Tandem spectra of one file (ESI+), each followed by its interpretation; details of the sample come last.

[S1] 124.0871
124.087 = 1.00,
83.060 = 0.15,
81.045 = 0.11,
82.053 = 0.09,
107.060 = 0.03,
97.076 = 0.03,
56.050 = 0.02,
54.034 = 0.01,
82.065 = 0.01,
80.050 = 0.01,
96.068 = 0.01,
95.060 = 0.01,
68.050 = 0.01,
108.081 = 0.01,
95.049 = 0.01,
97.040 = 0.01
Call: Composition C6H10N3+; not identified further. Eluted at 666 s.
Peak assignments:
  m/z 54.034 C3H4N+
  m/z 56.050 C3H6N+
  m/z 68.050 C4H6N+
  m/z 80.050 C5H6N+
  m/z 81.045 C4H5N2+
  m/z 82.065 C5H8N+
  m/z 83.060 C4H7N2+
  m/z 95.060 C5H7N2+
  m/z 97.076 C5H9N2+
  m/z 107.060 C6H7N2+
  m/z 124.087 C6H10N3+ (precursor)

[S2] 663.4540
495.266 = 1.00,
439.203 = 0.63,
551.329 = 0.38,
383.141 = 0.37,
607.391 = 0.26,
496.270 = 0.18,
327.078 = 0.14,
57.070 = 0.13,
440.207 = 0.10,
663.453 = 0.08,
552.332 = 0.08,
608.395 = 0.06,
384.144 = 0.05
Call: Tris(2,4-di-tert-butylphenyl)phosphate, C42H63O4P, [M+H]+, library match (level 2). SMILES CC(C)(C)c1ccc(OP(=O)(Oc2ccc(C(C)(C)C)cc2C(C)(C)C)Oc2ccc(C(C)(C)C)cc2C(C)(C)C)c(C(C)(C)C)c1. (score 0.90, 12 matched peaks). Eluted at 668 s.
Peak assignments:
  m/z 327.078 C18H16O4P+
  m/z 383.141 C22H24O4P+
  m/z 439.203 C26H32O4P+
  m/z 495.266 C30H40O4P+
  m/z 551.329 C34H48O4P+
  m/z 607.391 C38H56O4P+
  m/z 663.453 C42H64O4P+ (precursor)

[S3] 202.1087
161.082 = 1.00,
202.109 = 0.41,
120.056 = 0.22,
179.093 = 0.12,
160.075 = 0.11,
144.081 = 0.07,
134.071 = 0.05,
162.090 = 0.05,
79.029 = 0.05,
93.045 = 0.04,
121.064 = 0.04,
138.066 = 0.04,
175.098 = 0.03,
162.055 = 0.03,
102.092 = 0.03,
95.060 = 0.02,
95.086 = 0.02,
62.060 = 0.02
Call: Composition C10H12N5+; not identified further. Eluted at 668 s.
Peak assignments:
  m/z 79.029 C4H3N2+
  m/z 93.045 C5H5N2+
  m/z 120.056 C6H6N3+
  m/z 134.071 C7H8N3+
  m/z 160.075 C8H8N4+•
  m/z 161.082 C8H9N4+
  m/z 202.109 C10H12N5+ (precursor)

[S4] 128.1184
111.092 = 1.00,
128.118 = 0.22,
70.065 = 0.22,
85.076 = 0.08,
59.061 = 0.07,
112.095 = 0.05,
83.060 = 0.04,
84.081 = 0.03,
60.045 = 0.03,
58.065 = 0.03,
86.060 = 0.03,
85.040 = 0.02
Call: Composition C6H14N3+; not identified further. Eluted at 669 s.
Possible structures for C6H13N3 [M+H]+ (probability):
  2-(2-methyl-4,5-dihydroimidazol-1-yl)ethanamine, CC1=NCCN1CCN 10%
  something else 90%
Peak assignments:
  m/z 59.061 C2H7N2+
  m/z 70.065 C4H8N+
  m/z 85.076 C4H9N2+
  m/z 111.092 C6H11N2+
  m/z 128.118 C6H14N3+ (precursor)

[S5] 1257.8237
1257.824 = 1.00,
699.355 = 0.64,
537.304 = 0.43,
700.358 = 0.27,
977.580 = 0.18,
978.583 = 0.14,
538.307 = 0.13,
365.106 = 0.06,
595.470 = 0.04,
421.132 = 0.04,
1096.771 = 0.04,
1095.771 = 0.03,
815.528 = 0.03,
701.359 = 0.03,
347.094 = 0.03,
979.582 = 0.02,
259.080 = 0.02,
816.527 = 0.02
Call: Unassigned. Eluted at 669 s.

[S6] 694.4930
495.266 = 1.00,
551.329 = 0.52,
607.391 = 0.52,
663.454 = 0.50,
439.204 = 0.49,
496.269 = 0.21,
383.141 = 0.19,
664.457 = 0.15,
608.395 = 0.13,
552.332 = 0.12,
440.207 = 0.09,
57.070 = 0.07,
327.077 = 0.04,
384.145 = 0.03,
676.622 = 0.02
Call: No confident match or formula. Eluted at 675 s.

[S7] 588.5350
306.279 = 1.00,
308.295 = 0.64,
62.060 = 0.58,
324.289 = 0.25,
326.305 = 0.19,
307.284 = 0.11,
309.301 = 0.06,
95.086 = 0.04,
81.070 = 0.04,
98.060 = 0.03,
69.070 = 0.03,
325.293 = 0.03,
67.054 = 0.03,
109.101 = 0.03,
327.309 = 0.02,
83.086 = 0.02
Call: C38H70NO3+; most likely C38H69NO3 as [M+H]+. No structure assigned. Eluted at 678 s.
Possible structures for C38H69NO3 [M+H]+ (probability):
  CCCCCC=CCC=CCCCCCCCC(=O)NCCOC(=O)CCCCCCCC=CCCCCCCCC (in silico) 19%
  something else 81%
Peak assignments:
  m/z 62.060 C2H8NO+
  m/z 95.086 C7H11+
  m/z 306.279 C20H36NO+
  m/z 308.295 C20H38NO+
  m/z 324.289 C20H38NO2+
  m/z 326.305 C20H40NO2+

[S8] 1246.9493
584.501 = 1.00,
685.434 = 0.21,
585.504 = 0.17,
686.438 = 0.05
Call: No confident match or formula. Eluted at 680 s.

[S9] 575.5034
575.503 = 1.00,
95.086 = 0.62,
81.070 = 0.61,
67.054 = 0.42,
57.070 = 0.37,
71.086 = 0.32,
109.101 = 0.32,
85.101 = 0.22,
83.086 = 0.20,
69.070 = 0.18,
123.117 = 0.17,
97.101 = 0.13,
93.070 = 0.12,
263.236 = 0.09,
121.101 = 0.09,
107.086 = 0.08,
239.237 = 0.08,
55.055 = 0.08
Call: C37H67O4+; most likely C37H68O5 as [M+H-H2O]+. No structure assigned. Eluted at 688 s.
Peak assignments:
  m/z 55.055 C4H7+
  m/z 57.070 C4H9+
  m/z 67.054 C5H7+
  m/z 69.070 C5H9+
  m/z 71.086 C5H11+
  m/z 81.070 C6H9+
  m/z 83.086 C6H11+
  m/z 85.101 C6H13+
  m/z 93.070 C7H9+
  m/z 95.086 C7H11+
  m/z 97.101 C7H13+
  m/z 107.086 C8H11+
  m/z 109.101 C8H13+
  m/z 123.117 C9H15+
  m/z 239.237 C16H31O+
  m/z 263.236 C18H31O+
  m/z 575.503 C37H67O4+ (precursor)

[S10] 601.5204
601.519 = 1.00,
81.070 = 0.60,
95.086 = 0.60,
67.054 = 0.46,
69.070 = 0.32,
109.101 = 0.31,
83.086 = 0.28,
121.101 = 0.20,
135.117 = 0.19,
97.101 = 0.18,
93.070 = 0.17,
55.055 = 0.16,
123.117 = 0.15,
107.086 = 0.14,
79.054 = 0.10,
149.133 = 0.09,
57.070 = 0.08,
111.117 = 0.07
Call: C39H69O4+; most likely C39H70O5 as [M+H-H2O]+. No structure assigned. Eluted at 689 s.
Peak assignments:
  m/z 55.055 C4H7+
  m/z 57.070 C4H9+
  m/z 67.054 C5H7+
  m/z 69.070 C5H9+
  m/z 79.054 C6H7+
  m/z 81.070 C6H9+
  m/z 83.086 C6H11+
  m/z 93.070 C7H9+
  m/z 95.086 C7H11+
  m/z 97.101 C7H13+
  m/z 107.086 C8H11+
  m/z 109.101 C8H13+
  m/z 111.117 C8H15+
  m/z 123.117 C9H15+
  m/z 135.117 C10H15+
  m/z 149.133 C11H17+
  m/z 601.519 C39H69O4+ (precursor)

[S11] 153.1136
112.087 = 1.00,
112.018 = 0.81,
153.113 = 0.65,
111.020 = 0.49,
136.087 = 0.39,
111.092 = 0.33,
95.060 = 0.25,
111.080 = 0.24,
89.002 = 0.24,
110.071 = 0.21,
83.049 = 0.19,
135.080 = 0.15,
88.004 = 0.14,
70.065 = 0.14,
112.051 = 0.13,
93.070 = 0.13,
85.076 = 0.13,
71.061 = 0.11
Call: Composition C7H13N4+; not identified further. Eluted at 697 s.
Peak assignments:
  m/z 70.065 C4H8N+
  m/z 71.061 C3H7N2+
  m/z 85.076 C4H9N2+
  m/z 95.060 C5H7N2+
  m/z 110.071 C5H8N3+
  m/z 111.092 C6H11N2+
  m/z 112.087 C5H10N3+
  m/z 136.087 C7H10N3+
  m/z 153.113 C7H13N4+ (precursor)

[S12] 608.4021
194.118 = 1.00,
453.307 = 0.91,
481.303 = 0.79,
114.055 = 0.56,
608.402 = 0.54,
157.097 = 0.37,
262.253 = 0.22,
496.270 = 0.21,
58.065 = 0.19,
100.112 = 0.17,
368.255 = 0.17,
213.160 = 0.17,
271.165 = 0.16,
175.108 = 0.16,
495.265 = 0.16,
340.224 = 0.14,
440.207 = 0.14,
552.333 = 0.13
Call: C31H54N5O7+; most likely C31H53N5O7 as [M+H]+. No structure assigned. Eluted at 698 s.
Possible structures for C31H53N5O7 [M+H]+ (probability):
  CCC(C)C1NC(=O)C2CCCN2C(=O)C(C(C)CC)OC(=O)CCNC(=O)C(C)N(C)C(=O)C(C(C)CC)N(C)C1=O 7%
  CCC(C)C1N=C(O)C2CCCN2C(=O)C(CC(C)C)OC(=O)CCN=C(O)C(C)N(C)C(=O)C(C(C)CC)N(C)C1=O 6%
  something else 87%
Peak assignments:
  m/z 58.065 C3H8N+
  m/z 100.112 C6H14N+
  m/z 114.055 C5H8NO2+
  m/z 157.097 C7H13N2O2+
  m/z 175.108 C7H15N2O3+
  m/z 194.118 C11H16NO2+
  m/z 213.160 C11H21N2O2+
  m/z 262.253 C18H32N+
  m/z 271.165 C13H23N2O4+
  m/z 340.224 C17H30N3O4+
  m/z 368.255 C19H34N3O4+
  m/z 453.307 C23H41N4O5+
  m/z 481.303 C24H41N4O6+
  m/z 608.402 C31H54N5O7+ (precursor)

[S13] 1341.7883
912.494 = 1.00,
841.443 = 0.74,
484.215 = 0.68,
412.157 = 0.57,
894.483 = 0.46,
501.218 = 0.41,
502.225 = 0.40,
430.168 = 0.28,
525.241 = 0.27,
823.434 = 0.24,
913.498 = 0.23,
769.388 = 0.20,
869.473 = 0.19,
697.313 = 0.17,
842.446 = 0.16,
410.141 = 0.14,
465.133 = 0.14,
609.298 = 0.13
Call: Not annotated. Eluted at 699 s.

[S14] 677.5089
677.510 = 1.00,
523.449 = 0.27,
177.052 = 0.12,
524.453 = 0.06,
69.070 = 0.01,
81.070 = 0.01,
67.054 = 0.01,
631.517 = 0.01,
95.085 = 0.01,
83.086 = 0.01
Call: Not annotated. Eluted at 706 s.

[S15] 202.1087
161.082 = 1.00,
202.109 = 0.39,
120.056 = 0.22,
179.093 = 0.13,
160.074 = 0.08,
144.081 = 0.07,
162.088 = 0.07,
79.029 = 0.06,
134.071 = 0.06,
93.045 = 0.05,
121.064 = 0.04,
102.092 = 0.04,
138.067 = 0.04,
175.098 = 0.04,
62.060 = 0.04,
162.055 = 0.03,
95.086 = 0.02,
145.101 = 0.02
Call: Composition C10H12N5+; not identified further. Eluted at 706 s.
Peak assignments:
  m/z 79.029 C4H3N2+
  m/z 93.045 C5H5N2+
  m/z 120.056 C6H6N3+
  m/z 134.071 C7H8N3+
  m/z 161.082 C8H9N4+
  m/z 202.109 C10H12N5+ (precursor)

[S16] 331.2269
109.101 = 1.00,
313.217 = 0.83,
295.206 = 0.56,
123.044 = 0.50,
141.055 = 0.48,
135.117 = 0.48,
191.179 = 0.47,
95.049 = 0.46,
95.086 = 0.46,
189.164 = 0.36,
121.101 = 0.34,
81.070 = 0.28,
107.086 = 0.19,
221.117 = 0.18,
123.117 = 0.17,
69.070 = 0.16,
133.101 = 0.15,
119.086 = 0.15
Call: Not annotated. Eluted at 711 s.

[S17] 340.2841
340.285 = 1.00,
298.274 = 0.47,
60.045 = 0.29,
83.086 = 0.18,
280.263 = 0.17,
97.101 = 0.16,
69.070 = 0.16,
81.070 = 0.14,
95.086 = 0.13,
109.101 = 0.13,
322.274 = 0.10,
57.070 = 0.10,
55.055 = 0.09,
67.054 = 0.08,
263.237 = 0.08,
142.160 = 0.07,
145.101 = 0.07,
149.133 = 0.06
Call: Composition C20H38NO3+; not identified further. Eluted at 711 s.
Peak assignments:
  m/z 55.055 C4H7+
  m/z 57.070 C4H9+
  m/z 60.045 C2H6NO+
  m/z 67.054 C5H7+
  m/z 69.070 C5H9+
  m/z 81.070 C6H9+
  m/z 83.086 C6H11+
  m/z 95.086 C7H11+
  m/z 97.101 C7H13+
  m/z 109.101 C8H13+
  m/z 142.160 C9H20N+
  m/z 145.101 C11H13+
  m/z 149.133 C11H17+
  m/z 263.237 C18H31O+
  m/z 280.263 C18H34NO+
  m/z 298.274 C18H36NO2+
  m/z 322.274 C20H36NO2+
  m/z 340.285 C20H38NO3+ (precursor)

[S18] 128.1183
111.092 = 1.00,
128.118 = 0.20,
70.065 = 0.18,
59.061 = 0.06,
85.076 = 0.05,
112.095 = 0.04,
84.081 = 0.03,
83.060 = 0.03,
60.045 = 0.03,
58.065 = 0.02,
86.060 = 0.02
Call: Composition C6H14N3+; not identified further. Eluted at 712 s.
Possible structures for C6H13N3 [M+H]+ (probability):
  (2-methyl-1,4,5,6-tetrahydropyrimidin-6-yl)methanamine, CC1=NCCC(CN)N1 12%
  3-(3-aminopropylamino)propanenitrile, N#CCCNCCCN 6%
  something else 82%
Peak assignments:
  m/z 59.061 C2H7N2+
  m/z 70.065 C4H8N+
  m/z 85.076 C4H9N2+
  m/z 111.092 C6H11N2+
  m/z 128.118 C6H14N3+ (precursor)

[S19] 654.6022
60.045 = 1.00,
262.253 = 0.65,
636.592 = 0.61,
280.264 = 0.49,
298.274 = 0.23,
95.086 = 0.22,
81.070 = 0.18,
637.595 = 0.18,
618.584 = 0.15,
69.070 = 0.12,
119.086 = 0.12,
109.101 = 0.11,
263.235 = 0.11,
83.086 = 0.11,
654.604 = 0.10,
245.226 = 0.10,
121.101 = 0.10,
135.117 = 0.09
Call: C40H80NO5+; most likely C40H79NO5 as [M+H]+. No structure assigned. Eluted at 714 s.
Peak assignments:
  m/z 60.045 C2H6NO+
  m/z 69.070 C5H9+
  m/z 81.070 C6H9+
  m/z 83.086 C6H11+
  m/z 95.086 C7H11+
  m/z 109.101 C8H13+
  m/z 119.086 C9H11+
  m/z 135.117 C10H15+
  m/z 245.226 C18H29+
  m/z 262.253 C18H32N+
  m/z 280.264 C18H34NO+
  m/z 298.274 C18H36NO2+
  m/z 618.584 C40H76NO3+
  m/z 636.592 C40H78NO4+
  m/z 654.604 C40H80NO5+ (precursor)

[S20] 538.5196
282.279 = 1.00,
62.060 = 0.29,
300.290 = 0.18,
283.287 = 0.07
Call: C34H68NO3+; most likely C34H67NO3 as [M+H]+. No structure assigned. Likely class: Fatty Acyls. Eluted at 717 s.
Possible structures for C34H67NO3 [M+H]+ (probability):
  2-(hexadecanoylamino)ethyl hexadecanoate, CCCCCCCCCCCCCCCC(=O)NCCOC(=O)CCCCCCCCCCCCCCC 16%
  N-hexadecanoyl-N-(2-hydroxyethyl)hexadecanamide, CCCCCCCCCCCCCCCC(=O)N(CCO)C(=O)CCCCCCCCCCCCCCC 16%
  2-(2-heptylnonanoylamino)ethyl 2-hexyldecanoate, CCCCCCCCC(CCCCCC)C(=O)OCCNC(=O)C(CCCCCCC)CCCCCCC 4%
  something else 64%
Peak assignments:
  m/z 62.060 C2H8NO+
  m/z 282.279 C18H36NO+
  m/z 300.290 C18H38NO2+

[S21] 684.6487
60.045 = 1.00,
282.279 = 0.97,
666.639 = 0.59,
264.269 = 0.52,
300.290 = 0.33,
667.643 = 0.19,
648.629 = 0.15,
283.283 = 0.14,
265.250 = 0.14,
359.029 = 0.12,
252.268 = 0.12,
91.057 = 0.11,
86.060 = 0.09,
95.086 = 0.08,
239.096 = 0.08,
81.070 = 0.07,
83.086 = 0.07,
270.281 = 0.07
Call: Composition C42H86NO5+; not identified further. Eluted at 717 s.
Peak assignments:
  m/z 60.045 C2H6NO+
  m/z 81.070 C6H9+
  m/z 83.086 C6H11+
  m/z 86.060 C4H8NO+
  m/z 95.086 C7H11+
  m/z 252.268 C17H34N+
  m/z 264.269 C18H34N+
  m/z 282.279 C18H36NO+
  m/z 300.290 C18H38NO2+
  m/z 648.629 C42H82NO3+
  m/z 666.639 C42H84NO4+

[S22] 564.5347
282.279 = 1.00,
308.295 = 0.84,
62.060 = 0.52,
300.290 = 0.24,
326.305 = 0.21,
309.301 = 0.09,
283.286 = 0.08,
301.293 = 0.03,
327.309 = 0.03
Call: C36H70NO3+; most likely C36H69NO3 as [M+H]+. No structure assigned. Eluted at 718 s.
Possible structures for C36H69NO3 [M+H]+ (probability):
  N-hexadecanoyl-N-(2-hydroxyethyl)octadec-9-enamide, CCCCCCCCC=CCCCCCCCC(=O)N(CCO)C(=O)CCCCCCCCCCCCCCC 19%
  CCCCCCCCC=CCCCCCCCC(=O)NCCOC(=O)CCCCCCCCCCCCCCC (in silico) 10%
  CCCCCCCCC=CCCCCCCCC(=O)OCCNC(=O)CCCCCCCCCCCCCCC (in silico) 7%
  something else 64%
Peak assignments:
  m/z 62.060 C2H8NO+
  m/z 282.279 C18H36NO+
  m/z 300.290 C18H38NO2+
  m/z 308.295 C20H38NO+
  m/z 326.305 C20H40NO2+

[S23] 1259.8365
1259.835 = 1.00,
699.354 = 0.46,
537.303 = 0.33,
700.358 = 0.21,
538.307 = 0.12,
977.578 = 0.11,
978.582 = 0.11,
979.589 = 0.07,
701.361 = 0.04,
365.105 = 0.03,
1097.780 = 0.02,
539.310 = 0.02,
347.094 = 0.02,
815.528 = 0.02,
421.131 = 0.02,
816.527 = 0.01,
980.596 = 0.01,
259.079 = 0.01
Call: Not annotated. Eluted at 723 s.

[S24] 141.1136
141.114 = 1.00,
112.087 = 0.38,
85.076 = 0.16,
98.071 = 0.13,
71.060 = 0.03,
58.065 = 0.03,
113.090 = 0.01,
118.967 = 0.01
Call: Neutral formula C6H12N4 ([M+H]+); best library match Methenamine, SMILES C1N2CN3CN(C2)CN1C3. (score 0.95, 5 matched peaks). Eluted at 726 s.
Peak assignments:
  m/z 58.065 C3H8N+
  m/z 71.060 C3H7N2+
  m/z 85.076 C4H9N2+
  m/z 98.071 C4H8N3+
  m/z 112.087 C5H10N3+
  m/z 141.114 C6H13N4+ (precursor)

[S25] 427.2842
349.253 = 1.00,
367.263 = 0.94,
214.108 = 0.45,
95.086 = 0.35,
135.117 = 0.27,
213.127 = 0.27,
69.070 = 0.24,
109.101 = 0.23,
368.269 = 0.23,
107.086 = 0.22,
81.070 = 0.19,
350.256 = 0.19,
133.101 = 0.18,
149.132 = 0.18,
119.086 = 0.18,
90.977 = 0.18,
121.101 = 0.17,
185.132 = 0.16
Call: Composition C27H39O4+; not identified further. Eluted at 729 s.
Peak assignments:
  m/z 69.070 C5H9+
  m/z 81.070 C6H9+
  m/z 95.086 C7H11+
  m/z 107.086 C8H11+
  m/z 109.101 C8H13+
  m/z 119.086 C9H11+
  m/z 133.101 C10H13+
  m/z 135.117 C10H15+
  m/z 149.132 C11H17+
  m/z 185.132 C14H17+
  m/z 213.127 C15H17O+
  m/z 349.253 C25H33O+
  m/z 367.263 C25H35O2+

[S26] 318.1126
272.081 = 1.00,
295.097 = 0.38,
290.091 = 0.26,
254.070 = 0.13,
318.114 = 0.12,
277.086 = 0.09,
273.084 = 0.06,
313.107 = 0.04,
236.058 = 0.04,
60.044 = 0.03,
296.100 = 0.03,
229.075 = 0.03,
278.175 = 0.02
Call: No annotation. Eluted at 731 s.

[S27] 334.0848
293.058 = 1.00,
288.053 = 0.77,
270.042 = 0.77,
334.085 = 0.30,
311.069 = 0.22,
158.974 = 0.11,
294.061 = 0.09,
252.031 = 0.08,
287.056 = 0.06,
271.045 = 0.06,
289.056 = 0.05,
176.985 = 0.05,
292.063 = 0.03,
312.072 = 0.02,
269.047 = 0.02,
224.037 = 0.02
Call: Not annotated. Eluted at 734 s.

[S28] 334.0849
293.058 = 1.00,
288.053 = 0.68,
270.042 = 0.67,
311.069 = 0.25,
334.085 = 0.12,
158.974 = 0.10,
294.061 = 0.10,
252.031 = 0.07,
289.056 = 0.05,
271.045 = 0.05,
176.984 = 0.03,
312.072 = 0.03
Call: No annotation. Eluted at 744 s.

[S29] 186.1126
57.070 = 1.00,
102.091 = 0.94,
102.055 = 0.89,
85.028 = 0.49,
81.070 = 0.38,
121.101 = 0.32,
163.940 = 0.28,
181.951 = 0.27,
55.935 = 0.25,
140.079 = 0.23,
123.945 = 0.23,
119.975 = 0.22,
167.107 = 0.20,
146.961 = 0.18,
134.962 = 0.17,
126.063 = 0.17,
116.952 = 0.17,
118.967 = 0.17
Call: C9H16NO3+; most likely C9H15NO3 as [M+H]+. No structure assigned. Eluted at 748 s.
Possible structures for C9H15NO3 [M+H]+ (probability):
  2-methyl-N-(3-oxobutanoyl)butanamide, CCC(C)C(=O)NC(=O)CC(C)=O 4%
  N-(3-oxobutanoyl)pentanamide, CCCCC(=O)NC(=O)CC(C)=O 3%
  CC(=O)CC(=O)NC(=O)CC(C)C (in silico) 3%
  something else 90%
Peak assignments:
  m/z 57.070 C4H9+
  m/z 81.070 C6H9+
  m/z 85.028 C4H5O2+
  m/z 102.055 C4H8NO2+
  m/z 102.091 C5H12NO+

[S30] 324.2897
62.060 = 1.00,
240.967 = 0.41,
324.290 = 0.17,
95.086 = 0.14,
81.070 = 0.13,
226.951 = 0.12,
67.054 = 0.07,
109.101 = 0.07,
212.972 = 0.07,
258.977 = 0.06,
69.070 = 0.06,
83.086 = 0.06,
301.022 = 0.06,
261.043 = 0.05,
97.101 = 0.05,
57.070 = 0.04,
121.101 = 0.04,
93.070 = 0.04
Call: N-acylethanolamine; NAE 18:2; C20H37NO2; [M+H]+. Eluted at 749 s.
Peak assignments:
  m/z 57.070 C4H9+
  m/z 62.060 C2H8NO+
  m/z 67.054 C5H7+
  m/z 69.070 C5H9+
  m/z 81.070 C6H9+
  m/z 83.086 C6H11+
  m/z 93.070 C7H9+
  m/z 95.086 C7H11+
  m/z 97.101 C7H13+
  m/z 109.101 C8H13+
  m/z 324.290 C20H38NO2+ (precursor)

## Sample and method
Source: Alternaria
Mass spectrometer: Q Exactive
This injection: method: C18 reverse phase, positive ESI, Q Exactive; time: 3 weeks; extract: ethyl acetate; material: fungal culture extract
Study: Chemical and Genetic Fungal Diversity
